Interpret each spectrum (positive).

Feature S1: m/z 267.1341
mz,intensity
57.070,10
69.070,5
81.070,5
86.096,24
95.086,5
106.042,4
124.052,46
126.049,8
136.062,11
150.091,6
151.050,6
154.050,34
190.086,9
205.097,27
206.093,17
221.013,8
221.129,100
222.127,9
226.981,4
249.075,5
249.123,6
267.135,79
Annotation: Likely formula C13H18N2O4 ([M+H]+, ion C13H19N2O4+). Estimated probability 0.96. tR 188 s.
Fragment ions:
  267.135 C13H19N2O4+ (precursor)
  249.123 C13H17N2O3+ (H2O lost)
  221.129 C12H17N2O2+ (CH2O2 lost)
  205.097 C11H13N2O2+ (C2H6O2 lost)
  190.086 C11H12NO2+ (C2H7NO2 lost)
  154.050 C7H8NO3+
  151.050 C7H7N2O2+
  150.091 C9H12NO+
  124.052 C7H8O2+•
  95.086 C7H11+
  86.096 C5H12N+
  81.070 C6H9+
  69.070 C5H9+
  57.070 C4H9+

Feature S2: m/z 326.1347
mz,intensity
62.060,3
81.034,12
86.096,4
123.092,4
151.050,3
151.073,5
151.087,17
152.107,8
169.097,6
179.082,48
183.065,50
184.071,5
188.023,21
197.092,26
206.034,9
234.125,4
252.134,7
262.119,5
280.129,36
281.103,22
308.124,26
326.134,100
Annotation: Likely formula C14H19N3O6 ([M+H]+, ion C14H20N3O6+). Estimated probability 0.76. tR 202 s.
Fragment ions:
  326.134 C14H20N3O6+ (precursor)
  308.124 C14H18N3O5+ (H2O lost)
  280.129 C13H18N3O4+ (CH2O2 lost)
  262.119 C13H16N3O3+ (CH2O2 + H2O lost)
  252.134 C12H18N3O3+ (C2H2O3 lost)
  234.125 C12H16N3O2+ (C2H4O4 lost)
  197.092 C9H13N2O3+
  183.065 C9H11O4+
  179.082 C9H11N2O2+
  169.097 C8H13N2O2+
  152.107 C9H14NO+
  151.087 C8H11N2O+
  151.050 C7H7N2O2+
  123.092 C7H11N2+
  86.096 C5H12N+
  81.034 C5H5O+
  62.060 C2H8NO+

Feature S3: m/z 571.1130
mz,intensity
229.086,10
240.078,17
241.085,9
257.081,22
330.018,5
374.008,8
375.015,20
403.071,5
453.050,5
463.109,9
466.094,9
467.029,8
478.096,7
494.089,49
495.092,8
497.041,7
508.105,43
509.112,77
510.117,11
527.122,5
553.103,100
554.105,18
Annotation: Formula only (level 4): C23H16F2N8O8, [M+H]+. tR 245 s.
Fragment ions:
  553.103 C23H15F2N8O7+ (H2O lost)
  527.122 C22H17F2N8O6+ (CO2 lost)
  509.112 C22H15F2N8O5+ (CH2O3 lost)
  508.105 C22H14F2N8O5+•
  463.109 C21H13F2N8O3+
  403.071 C15H9F2N8O4+
  240.078 C10H11FN3O3+

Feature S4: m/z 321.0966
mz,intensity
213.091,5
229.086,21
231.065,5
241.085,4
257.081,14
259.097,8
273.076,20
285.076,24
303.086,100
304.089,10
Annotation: Formula C16H16O7, ion [M+H]+. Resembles barceloneic acid A (O(c1cc(C)cc(O)c1C(=O)O)c1c(O)cc(OC)cc1CO) but not peak for peak; possibly an isomer. tR 245 s.
Fragment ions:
  303.086 C16H15O6+ (H2O lost)
  285.076 C16H13O5+ (2 H2O lost)
  273.076 C15H13O5+ (CH4O2 lost)
  259.097 C15H15O4+ (CH2O3 lost)
  257.081 C15H13O4+ (CH2O2 + H2O lost)
  241.085 C15H13O3+ (CH4O4 lost)
  231.065 C13H11O4+ (C3H6O3 lost)
  229.086 C14H13O3+ (C2H4O4 lost)
  213.091 C14H13O2+

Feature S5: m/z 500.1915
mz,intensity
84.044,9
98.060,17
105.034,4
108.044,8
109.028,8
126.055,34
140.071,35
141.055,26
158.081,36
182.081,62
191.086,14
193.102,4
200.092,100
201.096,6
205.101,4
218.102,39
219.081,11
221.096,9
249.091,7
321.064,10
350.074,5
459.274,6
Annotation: Level 2: C26H29NO9 | [M+H]+ | C(OC)C1OC(OC2OC(=O)C(C(O)c3ccccc3)=C2c2ccccc2)C(NC(C)=O)C(O)C1O No standard was run, so an isomer is possible. tR 254 s.
Fragment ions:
  249.091 C17H13O2+
  221.096 C16H13O+
  219.081 C16H11O+
  218.102 C9H16NO5+ (*C1OC(COC)C(O)C(O)C1NC(C)=O)
  205.101 C16H13+
  200.092 C9H14NO4+
  193.102 C15H13+
  191.086 C15H11+
  182.081 C9H12NO3+
  158.081 C7H12NO3+
  141.055 C7H9O3+
  140.071 C7H10NO2+
  126.055 C6H8NO2+
  109.028 C6H5O2+
  108.044 C6H6NO+
  105.034 C7H5O+
  98.060 C5H8NO+
  84.044 C4H6NO+

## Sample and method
Organism or sample type: Alternaria
Instrument: Q Exactive
Study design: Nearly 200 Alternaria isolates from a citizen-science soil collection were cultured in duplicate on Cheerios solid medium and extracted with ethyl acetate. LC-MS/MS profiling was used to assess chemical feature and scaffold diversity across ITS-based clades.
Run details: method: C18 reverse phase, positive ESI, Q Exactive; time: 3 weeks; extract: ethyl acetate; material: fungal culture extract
Project: Chemical and Genetic Fungal Diversity
